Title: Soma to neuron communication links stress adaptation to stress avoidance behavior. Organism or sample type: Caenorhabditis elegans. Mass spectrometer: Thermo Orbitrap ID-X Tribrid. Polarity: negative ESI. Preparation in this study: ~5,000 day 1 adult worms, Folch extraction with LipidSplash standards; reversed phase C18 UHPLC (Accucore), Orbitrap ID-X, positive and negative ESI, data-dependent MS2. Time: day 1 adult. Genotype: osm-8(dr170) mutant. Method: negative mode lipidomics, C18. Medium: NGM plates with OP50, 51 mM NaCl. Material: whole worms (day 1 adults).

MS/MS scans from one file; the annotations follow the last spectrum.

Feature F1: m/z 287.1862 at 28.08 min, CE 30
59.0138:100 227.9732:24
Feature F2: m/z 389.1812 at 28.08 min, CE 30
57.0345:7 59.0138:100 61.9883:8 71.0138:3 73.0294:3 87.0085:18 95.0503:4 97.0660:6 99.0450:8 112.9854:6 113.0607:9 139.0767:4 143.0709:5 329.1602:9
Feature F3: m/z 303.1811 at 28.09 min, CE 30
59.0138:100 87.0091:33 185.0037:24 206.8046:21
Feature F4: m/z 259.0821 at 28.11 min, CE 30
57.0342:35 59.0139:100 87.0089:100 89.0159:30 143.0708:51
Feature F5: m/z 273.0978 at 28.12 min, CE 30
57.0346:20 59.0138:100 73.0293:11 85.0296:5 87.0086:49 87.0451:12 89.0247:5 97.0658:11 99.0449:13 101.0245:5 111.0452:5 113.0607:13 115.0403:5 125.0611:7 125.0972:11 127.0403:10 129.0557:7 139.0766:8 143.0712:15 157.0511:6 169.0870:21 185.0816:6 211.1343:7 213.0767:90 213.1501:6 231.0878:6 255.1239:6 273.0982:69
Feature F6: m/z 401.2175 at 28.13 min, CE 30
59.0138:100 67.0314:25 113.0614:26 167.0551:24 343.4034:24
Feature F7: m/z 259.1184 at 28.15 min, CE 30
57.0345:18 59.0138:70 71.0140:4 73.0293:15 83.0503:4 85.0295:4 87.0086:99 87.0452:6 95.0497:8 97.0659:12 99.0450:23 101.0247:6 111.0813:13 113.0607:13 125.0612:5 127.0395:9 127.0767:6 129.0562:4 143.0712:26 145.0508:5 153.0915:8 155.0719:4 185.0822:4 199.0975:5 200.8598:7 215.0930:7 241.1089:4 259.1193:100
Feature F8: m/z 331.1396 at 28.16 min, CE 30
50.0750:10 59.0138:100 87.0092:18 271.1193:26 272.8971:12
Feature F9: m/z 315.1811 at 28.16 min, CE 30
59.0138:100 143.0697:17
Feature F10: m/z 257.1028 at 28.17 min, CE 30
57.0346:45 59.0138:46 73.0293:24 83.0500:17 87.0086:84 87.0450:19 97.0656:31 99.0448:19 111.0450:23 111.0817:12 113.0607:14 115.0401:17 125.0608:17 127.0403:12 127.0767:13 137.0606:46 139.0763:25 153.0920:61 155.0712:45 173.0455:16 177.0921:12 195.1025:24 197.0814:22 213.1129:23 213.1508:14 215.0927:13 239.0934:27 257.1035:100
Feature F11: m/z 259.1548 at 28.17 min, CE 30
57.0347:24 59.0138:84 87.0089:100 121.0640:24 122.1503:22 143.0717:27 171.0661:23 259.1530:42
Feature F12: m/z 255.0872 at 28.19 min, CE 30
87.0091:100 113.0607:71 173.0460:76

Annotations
F1 (287.1862): Composition C15H27O5-; not identified further.
Peak assignments: m/z 59.0138 C2H3O2-
F2 (389.1812): Composition C18H29O9-; not identified further.
Peak assignments: m/z 329.1602 C16H25O7- loss of C2H4O2 | m/z 143.0709 C7H11O3- | m/z 113.0607 C6H9O2- | m/z 99.0450 C5H7O2- | m/z 97.0660 C6H9O- | m/z 87.0085 C3H3O3- | m/z 59.0138 C2H3O2- | m/z 57.0345 C3H5O-
F3 (303.1811): Composition C15H27O6-; not identified further.
Peak assignments: m/z 87.0091 C3H3O3- | m/z 59.0138 C2H3O2-
F4 (259.0821): Composition C11H15O7-; not identified further.
Peak assignments: m/z 143.0708 C7H11O3- | m/z 87.0089 C3H3O3- | m/z 59.0139 C2H3O2- | m/z 57.0342 C3H5O-
F5 (273.0978): Composition C12H17O7-; not identified further.
Peak assignments: m/z 273.0982 C12H17O7- precursor | m/z 231.0878 C10H15O6- loss of C2H2O | m/z 213.0767 C10H13O5- loss of C2H4O2 | m/z 185.0816 C9H13O4- loss of C3H4O3 | m/z 169.0870 C9H13O3- | m/z 157.0511 C7H9O4- | m/z 143.0712 C7H11O3- | m/z 139.0766 C8H11O2- | m/z 129.0557 C6H9O3- | m/z 127.0403 C6H7O3- | m/z 125.0972 C8H13O- | m/z 125.0611 C7H9O2- | m/z 115.0403 C5H7O3- | m/z 113.0607 C6H9O2- | m/z 111.0452 C6H7O2- | m/z 101.0245 C4H5O3- | m/z 99.0449 C5H7O2- | m/z 97.0658 C6H9O- | m/z 89.0247 C3H5O3- | m/z 87.0451 C4H7O2- | m/z 87.0086 C3H3O3- | m/z 85.0296 C4H5O2- | m/z 73.0293 C3H5O2- | m/z 59.0138 C2H3O2- | m/z 57.0346 C3H5O-
F6 (401.2175): Composition C20H33O8-; not identified further.
Peak assignments: m/z 167.0551 C5H11O6- | m/z 113.0614 C6H9O2- | m/z 59.0138 C2H3O2-
F7 (259.1184): Composition C12H19O6-; not identified further.
Peak assignments: m/z 259.1193 C12H19O6- precursor | m/z 215.0930 C10H15O5- loss of C2H4O | m/z 199.0975 C10H15O4- loss of C2H4O2 | m/z 185.0822 C9H13O4- loss of C3H6O2 | m/z 155.0719 C8H11O3- | m/z 153.0915 C9H13O2- | m/z 145.0508 C6H9O4- | m/z 143.0712 C7H11O3- | m/z 127.0767 C7H11O2- | m/z 127.0395 C6H7O3- | m/z 125.0612 C7H9O2- | m/z 113.0607 C6H9O2- | m/z 111.0813 C7H11O- | m/z 101.0247 C4H5O3- | m/z 99.0450 C5H7O2- | m/z 97.0659 C6H9O- | m/z 95.0497 C6H7O- | m/z 87.0452 C4H7O2- | m/z 87.0086 C3H3O3- | m/z 85.0295 C4H5O2- | m/z 73.0293 C3H5O2- | m/z 71.0140 C3H3O2- | m/z 59.0138 C2H3O2- | m/z 57.0345 C3H5O-
F8 (331.1396): Composition C15H23O8-; not identified further.
Peak assignments: m/z 271.1193 C13H19O6- loss of C2H4O2 | m/z 87.0092 C3H3O3- | m/z 59.0138 C2H3O2-
F9 (315.1811): Composition C16H27O6-; not identified further.
Peak assignments: m/z 59.0138 C2H3O2-
F10 (257.1028): Composition C12H17O6-; not identified further.
Peak assignments: m/z 257.1035 C12H17O6- precursor | m/z 239.0934 C12H15O5- loss of H2O | m/z 215.0927 C10H15O5- loss of C2H2O | m/z 213.1129 C11H17O4- loss of CO2 | m/z 197.0814 C10H13O4- loss of C2H4O2 | m/z 195.1025 C11H15O3- loss of CH2O3 | m/z 177.0921 C11H13O2- loss of CH4O4 | m/z 173.0455 C7H9O5- loss of C5H8O | m/z 155.0712 C8H11O3- | m/z 153.0920 C9H13O2- | m/z 139.0763 C8H11O2- | m/z 137.0606 C8H9O2- | m/z 127.0767 C7H11O2- | m/z 127.0403 C6H7O3- | m/z 125.0608 C7H9O2- | m/z 115.0401 C5H7O3- | m/z 113.0607 C6H9O2- | m/z 111.0817 C7H11O- | m/z 111.0450 C6H7O2- | m/z 99.0448 C5H7O2- | m/z 97.0656 C6H9O- | m/z 87.0450 C4H7O2- | m/z 87.0086 C3H3O3- | m/z 83.0500 C5H7O- | m/z 73.0293 C3H5O2- | m/z 59.0138 C2H3O2- | m/z 57.0346 C3H5O-
F11 (259.1548): Composition C13H23O5-; not identified further.
Peak assignments: m/z 259.1530 C13H23O5- precursor | m/z 171.0661 C8H11O4- loss of C5H12O | m/z 143.0717 C7H11O3- | m/z 87.0089 C3H3O3- | m/z 59.0138 C2H3O2- | m/z 57.0347 C3H5O-
F12 (255.0872): Composition C12H15O6-; not identified further.
Peak assignments: m/z 173.0460 C7H9O5- loss of C5H6O | m/z 113.0607 C6H9O2- | m/z 87.0091 C3H3O3-
